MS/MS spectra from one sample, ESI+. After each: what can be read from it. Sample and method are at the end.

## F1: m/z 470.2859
69.0695 3
75.0438 6 C3H7O2+
83.0853 6 C6H11+
97.1017 9 C7H13+
111.1171 3
226.2530 17 C15H32N+
272.2594 7 C16H34NO2+
329.2689 100 C19H37O4+
330.2725 20
470.2879 20 C21H45NO8P+ (precursor)
ID: C21H45NO8P+; most likely C21H44NO8P as [M+H]+. No structure assigned. RT = 10.5 min

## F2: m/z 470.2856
69.0695 5 C5H9+
75.0439 9 C3H7O2+
83.0856 10 C6H11+
97.1008 13 C7H13+
98.9833 4 H4O4P+
111.1180 4
173.0212 4 C3H10O6P+
226.2531 17 C15H32N+
272.2594 16 C16H34NO2+
329.2685 100 C19H37O4+
330.2729 21
470.2894 20 C21H45NO8P+ (precursor)
ID: C21H45NO8P+; most likely C21H44NO8P as [M+H]+. No structure assigned. RT = 10.5 min

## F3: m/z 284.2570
67.0542 4 C5H7+
69.0696 4
81.0700 22 C6H9+
83.0853 7 C6H11+
95.0854 26 C7H11+
97.1016 6 C7H13+
109.1013 14 C8H13+
192.0122 4
192.1005 4
193.0208 5
195.0344 4
225.9985 5
235.0663 14
236.0733 12
238.2530 100 C16H32N+ (loss of CH2O2)
239.2567 18
284.2582 74 C17H34NO2+ (precursor)
ID: C17H34NO2+; most likely C17H33NO2 as [M+H]+. No structure assigned. RT = 10.6 min.
Chance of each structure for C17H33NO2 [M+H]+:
- 0.09 CCCCCCCCCCCC1CCCC(C(=O)O)N1 (in silico)
- 0.08 CCCCCCC=CCCCCCCCC(N)C(=O)O (in silico)
- 0.08 5-dodecylpyrrolidine-2-carboxylic acid, CCCCCCCCCCCCC1CCC(C(=O)O)N1
- 0.75 not listed

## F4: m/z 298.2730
81.0697 6 C6H9+
83.0856 5 C6H11+
95.0853 11 C7H11+
97.1009 2
109.1011 5 C8H13+
252.2685 100 C17H34N+ (loss of CH2O2)
253.2720 19
298.2741 76 C18H36NO2+ (precursor)
ID: C18H36NO2+; most likely C18H35NO2 as [M+H]+. No structure assigned. RT = 11.0 min.
Chance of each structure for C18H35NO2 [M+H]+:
- 0.41 2-aminooctadec-9-enoic acid, CCCCCCCCC=CCCCCCCC(N)C(=O)O
- 0.06 6-dodecylpiperidine-2-carboxylic acid, CCCCCCCCCCCCC1CCCC(C(=O)O)N1
- 0.53 not listed

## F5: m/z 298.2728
67.0539 3
69.0695 3
81.0696 10 C6H9+
83.0852 7 C6H11+
95.0853 15 C7H11+
97.1010 4
109.1007 7 C8H13+
252.2682 100 C17H34N+ (loss of CH2O2)
253.2719 18
298.2737 74 C18H36NO2+ (precursor)
ID: C18H36NO2+; most likely C18H35NO2 as [M+H]+. No structure assigned. RT = 11.0 min.
Chance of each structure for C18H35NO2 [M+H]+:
- 0.41 2-aminooctadec-9-enoic acid, CCCCCCCCC=CCCCCCCC(N)C(=O)O
- 0.06 6-dodecylpiperidine-2-carboxylic acid, CCCCCCCCCCCCC1CCCC(C(=O)O)N1
- 0.53 not listed

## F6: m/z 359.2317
118.0649 5 C8H8N+ (*c1c[nH]c2ccccc12)
130.0648 8 C9H8N+ indolylmethyl (quinolinium)
132.0800 11 C9H10N+ (*Cc1c[nH]c2ccccc12)
144.0801 12 C10H10N+
146.0595 50 C9H8NO+
159.0914 52 C10H11N2+ tryptophan immonium
160.0948 6
170.0600 7 C11H8NO+
188.0703 100 C11H10NO2+ (*C(Cc1c[nH]c2ccccc12)C(=O)O)
189.0744 12
205.0967 65 C11H13N2O2+ (*NC(Cc1c[nH]c2ccccc12)C(=O)O)
206.0990 7
313.2255 9 C20H29N2O+ (loss of CH2O2)
328.9865 17
344.0110 8
359.2321 8 C21H31N2O3+ (precursor)
ID: C10:0 N-Acyl Tryptophan, C21H30N2O3, [M+H]+, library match (level 2). SMILES CCCCCCCCCC(=O)NC(Cc1c[nH]c2ccccc12)C(=O)O. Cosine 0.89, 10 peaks. RT = 11.1 min

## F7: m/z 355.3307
70.0652 28 C4H8N+
81.0695 3
83.0855 3
84.0446 3
88.0759 18 C4H10NO+
95.0848 4
97.1011 3
105.1026 3
135.1176 2
308.2956 26 C20H38NO+ (loss of CH5NO)
309.2988 5
337.3220 100 C21H41N2O+ (loss of H2O)
338.3235 25
355.3324 83 C21H43N2O2+ (precursor)
ID: C21H43N2O2+; most likely C21H42N2O2 as [M+H]+. No structure assigned. RT = 11.2 min

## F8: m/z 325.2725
69.0700 3 C5H9+
79.0551 3 C6H7+
81.0695 4 C6H9+
83.0852 5 C6H11+
93.0709 4
95.0854 5 C7H11+
97.1008 5 C7H13+
107.0854 3 C8H11+
109.1021 4 C8H13+
325.2743 100 C20H37O3+ (precursor)
ID: Ion formula probably C20H37O3+. RT = 11.2 min

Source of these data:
Organism or sample type: Burkholderia
Acquired on: impact
Sample metadata: medium: LB
Title: Burkholderia trimethoprim LB
Keywords: Burkholderia, Trimethoprim
